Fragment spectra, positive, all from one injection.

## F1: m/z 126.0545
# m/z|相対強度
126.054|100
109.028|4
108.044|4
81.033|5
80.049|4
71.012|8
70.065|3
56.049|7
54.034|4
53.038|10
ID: Composition C6H8NO2+; not identified further. (p = 1.00). Elutes at 0.3 min. Energy setting: 35.
Peak formulas, by exact mass: 126.054 precursor; 109.028 C6H5O2+; 108.044 C6H6NO+; 81.033 C5H5O+; 80.049 C5H6N+; 71.012 C3H3O2+; 70.065 C4H8N+; 56.049 C3H6N+; 54.034 C3H4N+; 53.038 C4H5+

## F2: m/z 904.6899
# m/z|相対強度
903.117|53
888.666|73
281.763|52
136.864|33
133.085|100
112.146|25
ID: No annotation. Elutes at 0.5 min. Energy setting: 35.

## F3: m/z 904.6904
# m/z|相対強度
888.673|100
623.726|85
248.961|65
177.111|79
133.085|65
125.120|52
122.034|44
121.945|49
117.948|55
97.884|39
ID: Unassigned. Elutes at 0.6 min. Energy setting: 35.

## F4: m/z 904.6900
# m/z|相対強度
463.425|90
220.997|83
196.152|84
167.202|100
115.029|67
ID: No confident match or formula. Elutes at 1.0 min. Energy setting: 35.

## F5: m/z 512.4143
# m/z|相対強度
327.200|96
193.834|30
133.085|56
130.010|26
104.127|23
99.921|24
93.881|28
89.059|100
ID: Ion C26H58NO8+, likely [M+NH4]+ of C26H54O8; structure open. (p = 0.94). Elutes at 1.1 min. Energy setting: 35.
Ranked candidates for C26H54O8 [M+NH4]+: Dodecylheptaglycol, CCCCCCCCCCCCOCCOCCOCCOCCOCCOCCOCCO 0.22; none of these 0.78
Peak formulas, by exact mass: 327.200 C14H31O8+; 133.085 C6H13O3+; 89.059 C4H9O2+

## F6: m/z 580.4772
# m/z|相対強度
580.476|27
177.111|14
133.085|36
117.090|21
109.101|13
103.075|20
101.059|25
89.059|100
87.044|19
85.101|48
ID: Composition C31H66NO8+; not identified further. (p = 0.91). Elutes at 1.6 min. Energy setting: 35.
Peak formulas, by exact mass: 580.476 precursor; 117.090 C6H13O2+; 109.101 C8H13+; 103.075 C5H11O2+; 101.059 C5H9O2+; 87.044 C4H7O2+; 85.101 C6H13+

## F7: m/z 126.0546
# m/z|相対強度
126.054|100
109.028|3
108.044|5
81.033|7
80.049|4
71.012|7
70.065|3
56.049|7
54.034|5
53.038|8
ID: Ion C6H8NO2+, likely [M+H]+ of C6H7NO2; structure open. (p = 0.99). Elutes at 1.7 min. Energy setting: 35.
Ranked candidates for C6H7NO2 [M+H]+: 2-methyl-4H-1,4-oxazepin-5-one, CC1=CNC(=O)C=CO1 0.06; Cc1occc(=O)c1N (in silico) 0.04; Cc1c(N)occc1=O (in silico) 0.03; none of these 0.87
Peak formulas, by exact mass: 126.054 precursor; 109.028 C6H5O2+; 108.044 C6H6NO+; 81.033 C5H5O+; 80.049 C5H6N+; 71.012 C3H3O2+; 70.065 C4H8N+; 56.049 C3H6N+; 54.034 C3H4N+; 53.038 C4H5+

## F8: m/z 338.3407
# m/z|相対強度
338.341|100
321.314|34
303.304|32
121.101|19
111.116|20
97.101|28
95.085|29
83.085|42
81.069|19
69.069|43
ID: [M+H]+ of FA 22:1 amide, C22H43NO; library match, given at the level the spectrum supports. Elutes at 1.7 min. Energy setting: 35.
Peak formulas, by exact mass: 338.341 precursor; 321.314 C22H41O+; 303.304 C22H39+; 121.101 C9H13+; 111.116 C8H15+; 97.101 C7H13+; 95.085 C7H11+; 83.085 C6H11+; 81.069 C6H9+; 69.069 C5H9+

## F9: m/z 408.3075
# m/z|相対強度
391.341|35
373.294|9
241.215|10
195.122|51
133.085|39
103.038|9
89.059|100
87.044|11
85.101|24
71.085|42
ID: C22H43NNaO4+ fits the precursor and fragments; [M+Na]+ of C22H43NO4. Structure not assigned. Elutes at 1.7 min. Energy setting: 35.
Peak formulas, by exact mass: 241.215 C15H29O2+; 103.038 C4H7O3+; 87.044 C4H7O2+; 85.101 C6H13+; 71.085 C5H11+

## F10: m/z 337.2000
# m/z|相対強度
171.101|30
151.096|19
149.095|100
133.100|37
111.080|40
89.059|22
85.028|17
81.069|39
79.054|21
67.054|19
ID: Composition C19H29O5+; not identified further. (p = 0.99). Elutes at 1.7 min. Energy setting: 35.
Peak formulas, by exact mass: 171.101 C9H15O3+; 151.096 C6H15O4+; 149.095 C10H13O+; 133.100 C10H13+; 111.080 C7H11O+; 85.028 C4H5O2+; 81.069 C6H9+; 79.054 C6H7+; 67.054 C5H7+

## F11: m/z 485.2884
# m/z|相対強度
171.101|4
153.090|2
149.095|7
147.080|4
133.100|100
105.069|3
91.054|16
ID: [M+H]+ of C29H40O6; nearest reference CCCc1ccc(C2OC(C(O)CO)C3OC(c4ccc(CCC)cc4)OC(CCC)C3O2)cc1, or a close isomer. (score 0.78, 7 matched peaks). Elutes at 1.7 min. Energy setting: 35.
Peak formulas, by exact mass: 153.090 C9H13O2+; 149.095 C10H13O+; 147.080 C10H11O+; 133.100 C10H13+; 105.069 C8H9+; 91.054 C7H7+

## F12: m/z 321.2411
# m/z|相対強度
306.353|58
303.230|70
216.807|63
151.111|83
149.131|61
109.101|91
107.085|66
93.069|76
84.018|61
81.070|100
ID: Composition C20H33O3+; not identified further. (p = 0.97). Elutes at 1.7 min. Energy setting: 35.
Peak formulas, by exact mass: 303.230 C20H31O2+; 151.111 C10H15O+; 149.131 C11H17+; 109.101 C8H13+; 107.085 C8H11+; 93.069 C7H9+; 81.070 C6H9+

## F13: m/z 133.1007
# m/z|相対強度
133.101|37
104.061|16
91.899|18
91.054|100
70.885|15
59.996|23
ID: Composition C10H13+; not identified further. (p = 1.00). Elutes at 1.7 min. Energy setting: 35.
Peak formulas, by exact mass: 133.101 precursor; 104.061 C8H8+•; 91.054 C7H7+

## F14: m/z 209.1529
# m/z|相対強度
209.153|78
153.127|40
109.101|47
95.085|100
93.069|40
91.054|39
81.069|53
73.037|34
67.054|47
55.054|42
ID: Composition C13H21O2+; not identified further. (p = 1.00). Elutes at 1.8 min. Energy setting: 35.
Ranked candidates for C13H20O2 [M+H]+: 2-tert-butylperoxypropan-2-ylbenzene, CC(C)(C)OOC(C)(C)c1ccccc1 0.18; none of these 0.82
Peak formulas, by exact mass: 209.153 precursor; 153.127 C10H17O+; 109.101 C8H13+; 95.085 C7H11+; 93.069 C7H9+; 91.054 C7H7+; 81.069 C6H9+; 67.054 C5H7+; 55.054 C4H7+

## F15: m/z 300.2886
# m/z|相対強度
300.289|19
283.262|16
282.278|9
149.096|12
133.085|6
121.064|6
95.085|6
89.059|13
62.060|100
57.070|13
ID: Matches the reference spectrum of Palmitoylethanolamide. Formula C18H37NO2, ion [M+H]+, structure CCCCCCCCCCCCCCCC(=O)NCCO. Shorthand NAE 16:0. Branching and double-bond position are not determined by this spectrum. Elutes at 1.8 min. Energy setting: 35.
Peak formulas, by exact mass: 300.289 precursor; 283.262 C18H35O2+; 282.278 C18H36NO+; 95.085 C7H11+; 62.060 C2H8NO+; 57.070 C4H9+

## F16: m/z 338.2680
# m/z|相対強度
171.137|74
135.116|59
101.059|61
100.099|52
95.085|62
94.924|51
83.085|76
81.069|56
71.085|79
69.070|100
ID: Composition C20H36NO3+; not identified further. (p = 0.99). Elutes at 1.8 min. Energy setting: 35.
Peak formulas, by exact mass: 171.137 C10H19O2+; 135.116 C10H15+; 101.059 C5H9O2+; 95.085 C7H11+; 83.085 C6H11+; 81.069 C6H9+; 71.085 C5H11+; 69.070 C5H9+

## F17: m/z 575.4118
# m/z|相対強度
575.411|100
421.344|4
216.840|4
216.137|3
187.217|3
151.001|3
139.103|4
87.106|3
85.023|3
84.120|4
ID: No annotation. Elutes at 1.8 min. Energy setting: 35.

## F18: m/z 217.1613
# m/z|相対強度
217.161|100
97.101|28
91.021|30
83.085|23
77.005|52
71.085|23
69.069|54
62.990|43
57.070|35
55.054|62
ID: Ion C12H25OS+, likely [M+H]+ of C12H24OS; structure open. (p = 0.90). Elutes at 1.8 min. Energy setting: 35.
Ranked candidates for C12H24OS [M+H]+: CCCCCCCCCCCC=S=O (in silico) 0.10; none of these 0.90
Peak formulas, by exact mass: 217.161 precursor; 97.101 C7H13+; 91.021 C3H7OS+; 83.085 C6H11+; 77.005 C2H5OS+; 71.085 C5H11+; 69.069 C5H9+; 62.990 CH3OS+; 57.070 C4H9+; 55.054 C4H7+

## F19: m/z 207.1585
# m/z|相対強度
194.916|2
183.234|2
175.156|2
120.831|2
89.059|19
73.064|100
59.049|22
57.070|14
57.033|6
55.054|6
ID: Ion C10H23O4+, likely [M+H]+ of C10H22O4; structure open. (p = 0.98). Elutes at 1.9 min. Energy setting: 35.
Ranked candidates for C10H22O4 [M+H]+: COCC(C)OCC(C)OCC(C)O 0.23; 3-[3-(3-methoxypropoxy)propoxy]propan-1-ol, COCCCOCCCOCCCO 0.05; 1-[1-(2-methoxypropoxy)propan-2-yloxy]propan-2-ol, COC(C)COCC(C)OCC(C)O 0.03; none of these 0.69
Peak formulas, by exact mass: 89.059 C4H9O2+; 73.064 C4H9O+; 59.049 C3H7O+; 57.070 C4H9+; 57.033 C3H5O+; 55.054 C4H7+

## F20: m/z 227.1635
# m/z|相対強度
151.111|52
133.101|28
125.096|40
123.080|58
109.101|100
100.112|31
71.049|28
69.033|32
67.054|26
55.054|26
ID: Ion C13H23O3+, likely [M+H]+ of C13H22O3; structure open. (p = 0.95). Elutes at 2.0 min. Energy setting: 35.
Peak formulas, by exact mass: 151.111 C10H15O+; 133.101 C10H13+; 125.096 C8H13O+; 123.080 C8H11O+; 109.101 C8H13+; 71.049 C4H7O+; 69.033 C4H5O+; 67.054 C5H7+; 55.054 C4H7+

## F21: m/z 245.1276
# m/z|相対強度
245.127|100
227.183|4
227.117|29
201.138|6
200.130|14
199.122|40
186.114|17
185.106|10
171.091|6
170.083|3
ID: Ion C14H17N2O2+, likely [M+H]+ of C14H16N2O2; structure open. (p = 0.87). Elutes at 2.1 min. Energy setting: 35.
Peak formulas, by exact mass: 245.127 precursor; 227.117 C14H15N2O+; 201.138 C13H17N2+; 200.130 C13H16N2+•; 199.122 C13H15N2+; 186.114 C12H14N2+•; 185.106 C12H13N2+; 171.091 C11H11N2+

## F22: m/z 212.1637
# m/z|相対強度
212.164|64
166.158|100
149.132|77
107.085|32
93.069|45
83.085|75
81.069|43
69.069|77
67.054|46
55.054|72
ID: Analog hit: Dodecanedioic acid | O=C(O)CCCCCCCCCCC(=O)O | [M+H-H2O]+ | delta -0.9840 | +HN -O. Ion formula C12H22NO2+. The link is tentative. Elutes at 2.1 min. Energy setting: 35.
Peak formulas, by exact mass: 212.164 precursor; 166.158 C11H20N+; 149.132 C11H17+; 107.085 C8H11+; 93.069 C7H9+; 83.085 C6H11+; 81.069 C6H9+; 69.069 C5H9+; 67.054 C5H7+; 55.054 C4H7+

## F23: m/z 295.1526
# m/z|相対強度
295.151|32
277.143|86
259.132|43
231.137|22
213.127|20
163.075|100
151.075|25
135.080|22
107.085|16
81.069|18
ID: Composition C16H23O5+; not identified further. (p = 0.98). Elutes at 2.2 min. Energy setting: 35.
Peak formulas, by exact mass: 295.151 precursor; 277.143 C16H21O4+; 259.132 C16H19O3+; 231.137 C15H19O2+; 213.127 C15H17O+; 163.075 C10H11O2+; 151.075 C9H11O2+; 135.080 C9H11O+; 107.085 C8H11+; 81.069 C6H9+

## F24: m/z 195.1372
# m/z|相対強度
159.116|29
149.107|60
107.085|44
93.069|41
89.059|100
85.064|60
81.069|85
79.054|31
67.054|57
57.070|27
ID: Ion C12H19O2+, likely [M+H]+ of C12H18O2; structure open. (p = 1.00). Elutes at 2.2 min. Energy setting: 35.
Ranked candidates for C12H18O2 [M+H]+: C=C(C)C1CC=C(C)C(OC(C)=O)C1 0.21; C=C(COC(C)=O)C1CC=C(C)CC1 0.04; dodeca-2,10-dienedial, O=CC=CCCCCCCC=CC=O 0.04; (4-prop-1-en-2-ylcyclohexen-1-yl)methyl acetate, C=C(C)C1CC=C(COC(C)=O)CC1 0.03; Pinocarvyl acetate, trans-, C=C1C(OC(C)=O)CC2CC1C2(C)C 0.03; none of these 0.65
Peak formulas, by exact mass: 159.116 C12H15+; 107.085 C8H11+; 93.069 C7H9+; 85.064 C5H9O+; 81.069 C6H9+; 79.054 C6H7+; 67.054 C5H7+; 57.070 C4H9+

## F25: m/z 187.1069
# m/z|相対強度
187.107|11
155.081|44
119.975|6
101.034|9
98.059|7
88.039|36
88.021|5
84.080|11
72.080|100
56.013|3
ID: Ion C8H15N2O3+, likely [M+H]+ of C8H14N2O3; structure open. (p = 0.97). Elutes at 2.2 min. Energy setting: 35.
Ranked candidates for C8H14N2O3 [M+H]+: methyl N-(2-oxo-2-pyrrolidin-1-ylethyl)carbamate, COC(=O)NCC(=O)N1CCCC1 0.43; none of these 0.57
Peak formulas, by exact mass: 187.107 precursor; 155.081 C7H11N2O2+; 101.034 C3H5N2O2+; 98.059 C5H8NO+; 88.039 C3H6NO2+; 84.080 C5H10N+; 72.080 C4H10N+

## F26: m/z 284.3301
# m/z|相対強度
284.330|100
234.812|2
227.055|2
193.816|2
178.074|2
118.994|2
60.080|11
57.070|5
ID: Composition C19H42N+; not identified further. Likely class: Organonitrogen compounds. (p = 1.00). Elutes at 2.2 min. Energy setting: 35.
Peak formulas, by exact mass: 284.330 precursor; 60.080 C3H10N+; 57.070 C4H9+

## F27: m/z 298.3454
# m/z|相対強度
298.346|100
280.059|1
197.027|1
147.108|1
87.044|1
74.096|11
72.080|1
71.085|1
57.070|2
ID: Composition C20H44N+; not identified further. Likely class: Organonitrogen compounds. (p = 1.00). Elutes at 2.2 min. Energy setting: 35.
Peak formulas, by exact mass: 298.346 precursor; 74.096 C4H12N+; 72.080 C4H10N+; 71.085 C5H11+; 57.070 C4H9+

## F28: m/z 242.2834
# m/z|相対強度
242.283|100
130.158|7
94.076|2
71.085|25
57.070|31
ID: Composition C16H36N+; not identified further. (p = 1.00). Elutes at 2.3 min. Energy setting: 35.
Peak formulas, by exact mass: 242.283 precursor; 130.158 C8H20N+; 71.085 C5H11+; 57.070 C4H9+

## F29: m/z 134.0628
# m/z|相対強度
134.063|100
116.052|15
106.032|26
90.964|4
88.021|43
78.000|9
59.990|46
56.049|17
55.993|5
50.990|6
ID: Ion C5H12NOS+, likely [M+H]+ of C5H11NOS; structure open. (p = 0.98). Elutes at 2.3 min. Energy setting: 35.
Peak formulas, by exact mass: 134.063 precursor; 116.052 C5H10NS+; 106.032 C3H8NOS+; 88.021 C3H6NS+; 78.000 CH4NOS+; 59.990 CH2NS+; 56.049 C3H6N+; 50.990 H3OS+

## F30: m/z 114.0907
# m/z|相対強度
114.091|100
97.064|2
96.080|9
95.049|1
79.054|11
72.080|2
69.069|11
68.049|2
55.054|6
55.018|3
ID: Composition C6H12NO+; not identified further. (p = 1.00). Elutes at 2.3 min. Energy setting: 35.
Peak formulas, by exact mass: 114.091 precursor; 97.064 C6H9O+; 96.080 C6H10N+; 79.054 C6H7+; 72.080 C4H10N+; 69.069 C5H9+; 68.049 C4H6N+; 55.054 C4H7+; 55.018 C3H3O+

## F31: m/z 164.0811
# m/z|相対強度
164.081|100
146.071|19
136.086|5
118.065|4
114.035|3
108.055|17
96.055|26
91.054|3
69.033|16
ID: Composition C8H10N3O+; not identified further. (p = 1.00). Elutes at 2.3 min. Energy setting: 35.
Ranked candidates: 4-(pyrimidin-2-ylamino)butanoic acid, O=C(O)CCCNc1ncccn1 as [M+H-H2O]+ 0.30; 1-pyrimidin-2-ylpyrrolidin-2-one, O=C1CCCN1c1ncccn1 as [M+H]+ 0.15; none of these 0.55
Peak formulas, by exact mass: 164.081 precursor; 146.071 C8H8N3+; 136.086 C7H10N3+; 108.055 C5H6N3+; 96.055 C4H6N3+; 91.054 C7H7+; 69.033 C4H5O+

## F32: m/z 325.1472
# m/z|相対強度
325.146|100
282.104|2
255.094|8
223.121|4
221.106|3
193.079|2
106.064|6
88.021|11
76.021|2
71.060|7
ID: Ion C18H21N4S+, likely [M+H]+ of C18H20N4S; structure open. (p = 0.89). Elutes at 2.3 min. Energy setting: 35.
Peak formulas, by exact mass: 325.146 precursor; 282.104 C16H16N3S+; 255.094 C15H15N2S+; 223.121 C15H15N2+; 221.106 C15H13N2+; 193.079 C10H13N2S+; 106.064 C7H8N+; 88.021 C3H6NS+; 76.021 C2H6NS+; 71.060 C3H7N2+

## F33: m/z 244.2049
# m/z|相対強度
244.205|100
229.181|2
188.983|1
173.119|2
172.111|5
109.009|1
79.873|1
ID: Composition C17H26N+; not identified further. (p = 0.91). Elutes at 2.4 min. Energy setting: 35.
Peak formulas, by exact mass: 244.205 precursor; 229.181 C16H23N+•; 173.119 C12H15N+•; 172.111 C12H14N+

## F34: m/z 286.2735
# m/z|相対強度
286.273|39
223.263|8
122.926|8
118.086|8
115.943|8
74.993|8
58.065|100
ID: Composition C17H36NO2+; not identified further. (p = 0.98). Elutes at 2.4 min. Energy setting: 35.
Ranked candidates for C17H35NO2 [M+H]+: 3-aminopropyl tetradecanoate, CCCCCCCCCCCCCC(=O)OCCCN 0.11; dodecyl 3-(dimethylamino)propanoate, CCCCCCCCCCCCOC(=O)CCN(C)C 0.05; none of these 0.84
Peak formulas, by exact mass: 286.273 precursor; 118.086 C5H12NO2+; 58.065 C3H8N+

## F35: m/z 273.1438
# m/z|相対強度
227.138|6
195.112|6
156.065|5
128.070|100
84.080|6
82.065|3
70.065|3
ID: Ion C12H21N2O5+, likely [M+H]+ of C12H20N2O5; structure open. (p = 0.98). Elutes at 2.4 min. Energy setting: 35.
Ranked candidates for C12H20N2O5 [M+H]+: COC(=O)N1CCCC1C(=O)NC(C(=O)O)C(C)C (in silico) 0.22; none of these 0.78
Peak formulas, by exact mass: 227.138 C11H19N2O3+; 195.112 C10H15N2O2+; 156.065 C7H10NO3+; 128.070 C6H10NO2+; 84.080 C5H10N+

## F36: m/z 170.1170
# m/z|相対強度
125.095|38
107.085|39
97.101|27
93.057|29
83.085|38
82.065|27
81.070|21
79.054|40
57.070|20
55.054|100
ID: Composition C9H16NO2+; not identified further. (p = 1.00). Elutes at 2.5 min. Energy setting: 35.
Peak formulas, by exact mass: 125.095 C8H13O+; 107.085 C8H11+; 97.101 C7H13+; 93.057 C6H7N+•; 83.085 C6H11+; 82.065 C5H8N+; 81.070 C6H9+; 79.054 C6H7+; 57.070 C4H9+; 55.054 C4H7+

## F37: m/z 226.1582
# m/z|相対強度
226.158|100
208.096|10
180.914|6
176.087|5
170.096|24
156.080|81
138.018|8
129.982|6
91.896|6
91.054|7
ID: Composition C16H20N+; not identified further. (p = 0.99). Elutes at 2.5 min. Energy setting: 35.
Peak formulas, by exact mass: 226.158 precursor; 170.096 C12H12N+; 156.080 C11H10N+; 91.054 C7H7+

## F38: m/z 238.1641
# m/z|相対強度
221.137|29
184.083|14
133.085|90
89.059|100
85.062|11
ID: Composition C10H24NO5+; not identified further. (p = 1.00). Elutes at 2.5 min. Energy setting: 35.
Peak formulas, by exact mass: 221.137 C10H21O5+; 133.085 C6H13O3+; 89.059 C4H9O2+

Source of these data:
Species: Homo sapiens
Instrument: Obitrap ID-X Tribrid
Run details: material: tibial bone; clinical group: deceased body donor; decomposition stage: Skeletonised; time: 219 days post-mortem; method: HILIC, positive ESI, metabolomics
Dataset: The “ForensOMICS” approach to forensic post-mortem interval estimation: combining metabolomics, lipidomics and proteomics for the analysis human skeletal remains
